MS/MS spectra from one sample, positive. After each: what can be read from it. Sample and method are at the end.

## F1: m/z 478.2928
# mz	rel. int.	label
55.0531	0.04	C4H7+
69.0691	0.07	C5H9+
95.0864	0.05	C7H11+
96.0848	0.11
107.0478	0.03
117.0721	0.03
147.0775	0.10
337.2758	1.00	C21H37O3+ loss of C2H8NO4P
381.3069	0.11
407.2844	0.34
425.3021	0.12
443.3513	0.29
Interpretation: LPE 18:2, C23H44NO7P, [M+H]+; lysophosphatidylethanolamine by its class-specific fragments. Retention 7.7 min.

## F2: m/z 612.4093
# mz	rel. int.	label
85.0654	0.05	C5H9O+
125.0601	0.05	C7H9O2+
125.0958	0.04	C8H13O+
135.1181	0.04	C10H15+
143.0688	0.06	C7H11O3+
153.1275	0.03
163.1100	0.07
181.1221	0.20	C11H17O2+
199.1329	1.00	C11H19O3+
379.2471	0.07	C22H35O5+
397.2578	0.49	C22H37O6+
577.3744	0.15	C33H53O8+ loss of H2O + NH3
595.3838	0.51	C33H55O9+ loss of NH3
612.4083	0.39	C33H58NO9+ (precursor)
Interpretation: Ion C33H58NO9+, likely [M+NH4]+ of C33H54O9; structure open. Likely class: Macrolides and analogues. Retention 8.2 min.
Possible structures for C33H54O9 [M+NH4]+ (probability): CCC1CC2CCC(O2)C(C)C(=O)OC(CC)CC2CCC(O2)C(C)C(=O)OC(CC)CC2CCC(O2)C(C)C(=O)O1 (in silico) (0.16); none of these (0.84)

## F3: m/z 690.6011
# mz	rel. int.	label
95.0873	0.02
275.2724	0.02
310.3096	0.09	C20H40NO+
332.2915	0.27
381.2954	1.00	C21H42NaO4+
381.3404	0.03
381.3755	0.02
655.4453	0.03
655.4848	0.02
655.5545	0.02
Interpretation: Ion formula C41H81NNaO5+; adduct and structure open. Another ion of the same compound would help confirm this. Retention 9.5 min.

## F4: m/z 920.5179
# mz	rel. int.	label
91.0390	0.02
127.0380	0.14	C6H7O3+
145.0503	0.13	C6H9O4+
163.0578	0.46
255.2075	0.14
273.2148	0.11
325.1127	0.31	C12H21O10+
399.3291	0.47	C27H43O2+
417.3179	0.50
417.3367	1.00	C27H45O3+
579.3950	0.41
741.4138	0.12
920.5153	0.84	C45H78NO18+ (precursor)
Interpretation: Ion formula C45H78NO18+; adduct and structure open. Likely class: Steroids and steroid derivatives. Retention 7.7 min.

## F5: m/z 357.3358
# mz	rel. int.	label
57.0719	0.49
69.0714	0.66
71.0871	0.57
81.0717	0.74
83.0869	0.82	C6H11+
95.0857	0.73	C7H11+
97.1018	0.54	C7H13+
107.0864	0.51	C8H11+
109.1017	0.42	C8H13+
121.1018	0.82	C9H13+
135.1167	0.76	C10H15+
149.1323	0.67	C11H17+
303.3044	1.00	C22H39+ loss of 3 H2O
321.3179	0.77	C22H41O+ loss of 2 H2O
Interpretation: Level 3: related to the [M+H]+ ion of 16-hydroxypalmitic acid, O=C(O)CCCCCCCCCCCCCCCO, with +C6H12 (+84.0939 Da). Ion C22H45O3+, neutral C22H44O3. Probably C6H12 more (longer chain); the site is not known. The formula is firmer than the structure. Retention 9.0 min.

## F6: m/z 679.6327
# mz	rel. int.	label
100.1109	0.07	C6H14N+
362.3423	0.06	C24H44NO+
364.3500	0.05
364.3709	0.04
379.3660	0.21	C24H47N2O+
381.3771	0.28
643.6077	1.00	C42H79N2O2+ loss of 2 H2O
644.4871	0.07
661.6223	0.24	C42H81N2O3+ loss of H2O
662.5041	0.04
679.6351	0.64	C42H83N2O4+ (precursor)
Interpretation: C42H83N2O4+ fits the precursor and fragments; [M+H]+ of C42H82N2O4. Structure not assigned. Retention 9.1 min.

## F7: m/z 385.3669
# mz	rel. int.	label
57.0731	0.45
69.0712	0.65	C5H9+
71.0866	0.52	C5H11+
81.0702	0.58	C6H9+
83.0863	0.82	C6H11+
93.0708	0.49	C7H9+
95.0862	0.75	C7H11+
97.0642	0.44	C6H9O+
97.1020	0.55	C7H13+
107.0855	0.61	C8H11+
121.1005	0.58	C9H13+
135.1169	0.93	C10H15+
331.3363	0.54	C24H43+ loss of 3 H2O
349.3445	1.00	C24H45O+ loss of 2 H2O
Interpretation: Ion C24H49O3+, likely [M+H]+ of C24H48O3; structure open. Likely class: Fatty Acyls. Retention 9.5 min.
Possible structures for C24H48O3 [M+H]+ (probability): 24-hydroxytetracosanoate, O=C(O)CCCCCCCCCCCCCCCCCCCCCCCO (0.20); 8-hydroxytetracosanoic acid, CCCCCCCCCCCCCCCCC(O)CCCCCCC(=O)O (0.04); none of these (0.76)

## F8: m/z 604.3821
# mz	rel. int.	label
87.0442	0.09	C4H7O2+
145.0269	0.16	C9H5O2+
177.0521	0.19
177.1276	0.57	C12H17O+
207.1040	0.48
263.1630	1.00	C16H23O3+
395.3156	0.18	C24H43O4+
409.3502	0.13
475.2361	0.16	C26H35O8+ loss of C8H19N
531.2922	0.32	C30H43O8+ loss of C4H11N
533.4069	0.09
551.4214	0.28
569.4183	0.19
569.4722	0.22
Interpretation: Ion formula C34H54NO8+; adduct and structure open. Likely class: Benzene and substituted derivatives. Retention 9.1 min.

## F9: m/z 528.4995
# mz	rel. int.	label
81.0702	0.03
95.0848	0.06	C7H11+
97.1006	0.03
109.1017	0.05	C8H13+
133.0864	0.02
401.3728	0.03
439.4342	0.04
457.4413	0.19	C32H57O+ loss of H9NO3
475.4470	1.00	C32H59O2+ loss of 2 H2O + NH3
493.4023	0.02
493.4306	0.04
493.4833	0.07
511.3813	0.06
Interpretation: Ion C32H66NO4+, likely [M+NH4]+ of C32H62O4; structure open. Likely class: Fatty Acyls. Retention 9.6 min.

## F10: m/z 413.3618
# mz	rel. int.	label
57.0717	0.07
69.0710	0.12	C5H9+
71.0868	0.06	C5H11+
81.0705	0.07	C6H9+
83.0864	0.09	C6H11+
95.0868	0.06	C7H11+
97.1013	0.09	C7H13+
121.1016	0.06	C9H13+
125.0958	0.05	C8H13O+
135.1161	0.06	C10H15+
303.3093	0.05
321.3113	0.06
395.3539	0.15	C25H47O3+ loss of H2O
413.3603	1.00	C25H49O4+ (precursor)
Interpretation: Ion formula C25H49O4+; adduct and structure open. Retention 8.7 min.

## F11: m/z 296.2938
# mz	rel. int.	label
69.0704	1.00	C5H9+
81.0700	0.56	C6H9+
83.0859	0.90	C6H11+
93.0706	0.52	C7H9+
95.0848	0.58	C7H11+
97.1010	0.54	C7H13+ loss of C12H25NO
107.0863	0.35	C8H11+ loss of C11H27NO
109.0991	0.36
111.1155	0.35	C8H15+ loss of C11H23NO
121.0995	0.44
149.1315	0.42	C11H17+ loss of C8H21NO
261.2543	0.56
279.2667	0.50	C19H35O+ loss of NH3
296.2918	0.91	C19H38NO+ (precursor)
Interpretation: Ion formula C19H38NO+; adduct and structure open. Likely class: Fatty Acyls. Retention 9.1 min.

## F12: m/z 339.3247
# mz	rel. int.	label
69.0710	0.55	C5H9+
81.0703	0.95	C6H9+
83.0859	0.72	C6H11+
93.0690	0.53	C7H9+
95.0851	1.00	C7H11+
97.0652	0.64	C6H9O+
97.1007	0.86	C7H13+
107.0835	0.51
111.0791	0.42	C7H11O+
111.1162	0.40	C8H15+
121.1001	0.87	C9H13+
135.1154	0.84	C10H15+
149.1318	0.46	C11H17+ loss of C11H26O2
303.3032	0.66	C22H39+ loss of 2 H2O
Interpretation: Ion formula C22H43O2+; adduct and structure open. Retention 9.0 min.

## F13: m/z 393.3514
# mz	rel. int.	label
57.0760	0.12
81.0720	0.22
83.0868	1.00	C6H11+
95.0859	0.15	C7H11+
97.1017	0.32	C7H13+
105.0724	0.18
107.0877	0.18
133.1013	0.13	C10H13+
150.0288	0.13
159.1187	0.17
197.1324	0.19	C15H17+ loss of C14H28
309.2585	0.17	C23H33+ loss of C6H12
375.2957	0.34
393.3521	0.78	C29H45+ (precursor)
Interpretation: Ion formula C29H45+; adduct and structure open. Retention 9.7 min.
Possible structures for C29H48O2 [M+H-2H2O]+ (probability): CC=C(CCC(C)C1CCC2C3C(O)C=C4CC(O)CCC4(C)C3CCC12C)C(C)C (0.14); none of these (0.86)

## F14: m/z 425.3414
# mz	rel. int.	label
69.0706	0.12	C5H9+
83.0850	0.11	C6H11+
95.0855	0.11	C7H11+
107.0869	0.14	C8H11+
109.1014	0.11	C8H13+
133.1001	0.22	C10H13+
135.0439	0.11	C8H7O2+
161.1283	0.13
171.0828	0.10
191.1754	0.10
205.1966	0.16	C15H25+
407.3324	0.11	C29H43O+ loss of H2O
407.3550	0.11
425.3421	1.00	C29H45O2+ (precursor)
Interpretation: Ion formula C29H45O2+; adduct and structure open. Retention 9.6 min.

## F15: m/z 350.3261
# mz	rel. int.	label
45.0367	0.19
57.0759	0.02
71.0882	0.07
89.0603	1.00
105.0727	0.03
107.0729	0.10
133.0860	0.11
134.0717	0.06
151.0968	0.96	C6H15O4+ loss of C13H29N
160.1097	0.03
302.2203	0.04
304.2309	0.55
Interpretation: Ion C19H44NO4+, likely [M+NH4]+ of C19H40O4; structure open. Likely class: Organooxygen compounds. Retention 8.4 min.
Possible structures for C19H40O4 [M+NH4]+ (probability): 2-[2-(2-tridecoxyethoxy)ethoxy]ethanol, CCCCCCCCCCCCCOCCOCCOCCO (0.46); 2-[2-[2-(11-methyldodecoxy)ethoxy]ethoxy]ethanol, CC(C)CCCCCCCCCCOCCOCCOCCO (0.04); 1-[2-[2-(2-pentoxyethoxy)ethoxy]ethoxy]octane, CCCCCCCCOCCOCCOCCOCCCCC (0.04); none of these (0.46)

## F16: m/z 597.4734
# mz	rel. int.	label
235.1417	0.06
280.2670	0.05
302.2440	0.63
302.2672	0.03
318.2178	1.00	C18H33KNO+
475.3087	0.06
Interpretation: Ion formula C36H66KN2O2+; adduct and structure open. Another ion of the same compound would help confirm this. Retention 8.4 min.

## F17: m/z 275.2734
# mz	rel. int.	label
69.0690	0.37	C5H9+
77.0401	0.30
79.0544	0.66	C6H7+ loss of C14H28
81.0712	0.26	C6H9+ loss of C14H26
93.0697	0.71	C7H9+ loss of C13H26
95.0859	0.41	C7H11+ loss of C13H24
105.0693	0.30	C8H9+ loss of C12H26
107.0868	0.36	C8H11+ loss of C12H24
109.0995	0.31
121.1009	1.00	C9H13+ loss of C11H22
123.1142	0.25
135.1132	0.17
135.1232	0.17
149.1342	0.24
Interpretation: Ion formula C20H35+; adduct and structure open. Retention 9.3 min.

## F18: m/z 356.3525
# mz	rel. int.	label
70.0674	0.05
80.0503	0.03
86.0616	0.08
86.0947	0.03
89.0591	0.07
100.0758	0.19	C5H10NO+
118.0835	0.05
145.0656	0.06
161.0929	0.04
338.3443	1.00	C22H44NO+ loss of H2O
356.3506	0.25	C22H46NO2+ (precursor)
Interpretation: Ion C22H46NO2+, likely [M+H]+ of C22H45NO2; structure open. Retention 7.9 min.

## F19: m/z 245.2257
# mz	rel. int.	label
67.0564	0.36
79.0550	0.62	C6H7+ loss of C12H22
81.0706	0.39	C6H9+ loss of C12H20
91.0546	1.00	C7H7+ loss of C11H22
93.0693	0.79	C7H9+ loss of C11H20
95.0859	0.37	C7H11+ loss of C11H18
105.0701	0.68	C8H9+ loss of C10H20
107.0859	0.30	C8H11+ loss of C10H18
119.0849	0.62	C9H11+ loss of C9H18
121.1006	0.35	C9H13+ loss of C9H16
133.1005	0.50	C10H13+ loss of C8H16
147.1159	0.37	C11H15+ loss of C7H14
161.1317	0.29	C12H17+ loss of C6H12
245.2241	0.63	C18H29+ (precursor)
Interpretation: Ion formula C18H29+; adduct and structure open. Retention 8.4 min.

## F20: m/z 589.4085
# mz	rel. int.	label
83.0862	0.02
145.0277	0.16	C9H5O2+
149.0588	0.03
177.0549	1.00	C10H9O3+
195.0624	0.03
395.3557	0.02
409.3448	0.64	C29H45O+ loss of C6H12O6
427.3476	0.05
589.4111	0.64	C35H57O7+ (precursor)
Interpretation: Ion formula C35H57O7+; adduct and structure open. Another ion of the same compound would help confirm this. Retention 9.1 min.

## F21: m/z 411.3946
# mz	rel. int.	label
60.0474	0.10
93.0748	0.07
102.0925	1.00	C5H12NO+
102.1278	0.09	C6H16N+
109.1020	0.21	C8H13+
121.1026	0.08	C9H13+
123.1163	0.08	C9H15+
135.1142	0.09	C5H15N2O2+
151.1472	0.07	C11H19+
163.1493	0.16	C12H19+
189.1673	0.06
231.2186	0.12
310.3079	0.14	C20H40NO+ loss of C5H11NO
375.3591	0.09
Interpretation: Ion formula C25H51N2O2+; adduct and structure open. Retention 9.4 min.

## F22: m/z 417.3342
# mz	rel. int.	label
69.0716	0.05
93.0692	0.03	C7H9+
105.0699	0.05	C8H9+
107.0854	0.03	C8H11+
145.1026	0.03	C11H13+
147.1155	0.09	C11H15+
159.1185	0.07
161.1327	0.46	C12H17+
173.1320	0.04	C13H17+
199.1507	0.03
227.1827	0.03
255.2097	0.37	C19H27+ loss of C8H18O3
273.2205	1.00	C19H29O+ loss of C8H16O2
417.3348	0.38	C27H45O3+ (precursor)
Interpretation: Tigogenin, C27H44O3, [M+H]+, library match (level 2). SMILES CC1CCC2(OC1)OC1CC3C4CCC5CC(O)CCC5(C)C4CCC3(C)C1C2C. Class: Prenol lipids. Retention 9.1 min.

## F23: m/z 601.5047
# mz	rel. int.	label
69.0708	0.03
81.0700	0.03
95.0879	0.02
135.1176	0.04
219.2031	0.05
237.2189	0.06
311.2575	0.11
320.2329	1.00	C18H35KNO+
329.2661	0.25
491.4332	0.02
509.4651	0.02
565.4597	0.02
565.4916	0.04
583.4866	0.60
Interpretation: Ion formula C36H70KN2O2+; adduct and structure open. Another ion of the same compound would help confirm this. Retention 8.8 min.

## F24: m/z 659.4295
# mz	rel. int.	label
105.0710	0.20	C8H9+
109.1009	1.00	C8H13+
119.0849	0.18	C9H11+
135.0789	0.17	C9H11O+
147.0787	0.18
185.1344	0.16
211.1500	0.16	C16H19+
213.1246	0.18
223.1494	0.16	C17H19+
355.2430	0.30	C27H31+
371.2233	0.19	C23H31O4+
581.3919	0.64
641.4157	0.77	C42H57O5+ loss of H2O
659.4368	0.54	C42H59O6+ (precursor)
Interpretation: Fucoxanthin, CC(=O)OC1CC(C)(C)C(=C=CC(C)=CC=CC(C)=CC=CC=C(C)C=CC=C(C)C(=O)CC23OC2(C)CC(O)CC3(C)C)C(C)(O)C1 or a close isomer (C42H58O6, [M+H]+). Likely class: Prenol lipids. Retention 8.0 min.
Possible structures for C42H58O6 [M+H]+ (probability): Fucoxanthin, CC(=O)OC1CC(C)(C)C(=C=CC(C)=CC=CC(C)=CC=CC=C(C)C=CC=C(C)C(=O)CC23OC2(C)CC(O)CC3(C)C)C(C)(O)C1 (0.50); CC(=O)OC1CC(O)C(=C=C(C)C(C)=CC=CC(C)=CC=CC=C(C)C=CC=C(C)C(=O)CC23OC2(C)CC(O)CC3(C)C)C(C)(C)C1 (0.17); none of these (0.33)

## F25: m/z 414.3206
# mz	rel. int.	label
45.0388	0.07
71.0858	0.13	C5H11+
85.1020	0.08	C6H13+
89.0606	0.17
93.0714	0.07	C7H9+
121.0644	0.33	C8H9O+
165.0894	0.40	C10H13O2+
177.1185	0.16
209.1149	0.22
247.2071	0.10
271.1520	1.00	C14H23O5+ loss of C9H21N
396.3047	0.09
397.2921	0.30	C23H41O5+ loss of NH3
397.3465	0.09
Interpretation: Ion C23H44NO5+, likely [M+NH4]+ of C23H40O5; structure open. Retention 7.8 min.
Possible structures for C23H40O5 [M+NH4]+ (probability): CCCCCCC(C)(C)c1ccc(OCCOCCOCCOCCO)cc1 (0.34); nonoxynol 4, CCCCCCCCCc1ccc(OCCOCCOCCOCCO)cc1 (0.06); none of these (0.60)

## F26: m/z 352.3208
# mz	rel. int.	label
55.0571	0.11
67.0556	0.22	C5H7+
79.0533	0.13	C6H7+
81.0713	0.51	C6H9+
83.0846	0.12	C6H11+
93.0712	0.12	C7H9+
95.0863	0.55	C7H11+
109.1017	0.29	C8H13+
123.1173	0.20	C9H15+
193.1918	0.15
317.2782	0.13
335.2664	0.16
335.2966	1.00	C22H39O2+ loss of NH3
352.3241	0.33	C22H42NO2+ (precursor)
Interpretation: Ion formula C22H42NO2+; adduct and structure open. Retention 8.2 min.

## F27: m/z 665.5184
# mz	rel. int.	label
86.0978	0.64	C5H12N+
227.1753	0.15	C12H23N2O2+
245.1870	1.00	C12H25N2O3+
381.3773	0.21
383.4001	0.36	C24H51N2O+
384.3271	0.61	C26H42NO+
393.3492	0.43	C24H45N2O2+
401.3555	0.35	C26H45N2O+
421.3416	0.92
439.3524	0.32
552.4422	0.29	C36H58NO3+ loss of CH11N3O3
637.5319	0.17	C36H69N4O5+ loss of CO
647.5005	0.15
647.6365	0.95
Interpretation: Ion C37H69N4O6+, likely [M+H]+ of C37H68N4O6; structure open. Retention 9.4 min.

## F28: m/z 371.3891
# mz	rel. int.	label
43.0584	0.12
55.0566	0.31
57.0716	0.29
69.0713	1.00	C5H9+
71.0874	0.36
73.0479	0.29
83.0875	0.74
85.1021	0.43	C6H13+
97.1018	0.90	C7H13+
111.1161	0.54	C8H15+
125.1329	0.31	C9H17+
250.9678	0.13
266.9996	0.27
355.0547	0.19
Interpretation: Ion C24H51O2+, likely [M+H]+ of C24H50O2; structure open. Likely class: Fatty Acyls. Retention 9.6 min.
Possible structures for C24H50O2 [M+H]+ (probability): 1,24-Tetracosanediol, OCCCCCCCCCCCCCCCCCCCCCCCCO (0.09); tetracosane-1,14-diol, CCCCCCCCCCC(O)CCCCCCCCCCCCCO (0.03); none of these (0.88)

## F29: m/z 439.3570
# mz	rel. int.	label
95.0863	0.23	C7H11+
105.0702	0.24	C8H9+
121.0998	0.42	C9H13+
135.1167	0.30	C10H15+
147.1160	0.35	C11H15+
153.0955	0.20
163.1450	0.23
177.1616	0.33
189.1627	0.38	C14H21+
191.1804	1.00	C14H23+
203.1797	0.97	C15H23+
299.7336	0.66
333.1771	0.30
439.3587	0.69	C30H47O2+ (precursor)
Interpretation: Ion formula C30H47O2+; adduct and structure open. Likely class: Prenol lipids. Retention 8.4 min.

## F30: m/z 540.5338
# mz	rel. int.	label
88.0768	0.01
102.0923	0.01	C5H12NO+
256.2635	0.22	C16H34NO+
274.2698	0.02
283.2625	0.02	C18H35O2+
284.2943	0.02	C18H38NO+
311.2945	0.26	C20H39O2+
538.8325	0.01
540.5318	1.00	C34H70NO3+ (precursor)
Interpretation: Ion formula C34H70NO3+; adduct and structure open. Retention 9.2 min.

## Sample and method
Source given for the study: unidentified soil organisms
Instrument: TripleTOF 5600
This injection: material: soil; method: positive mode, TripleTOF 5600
Dataset: Nitrogen deposition soil samples
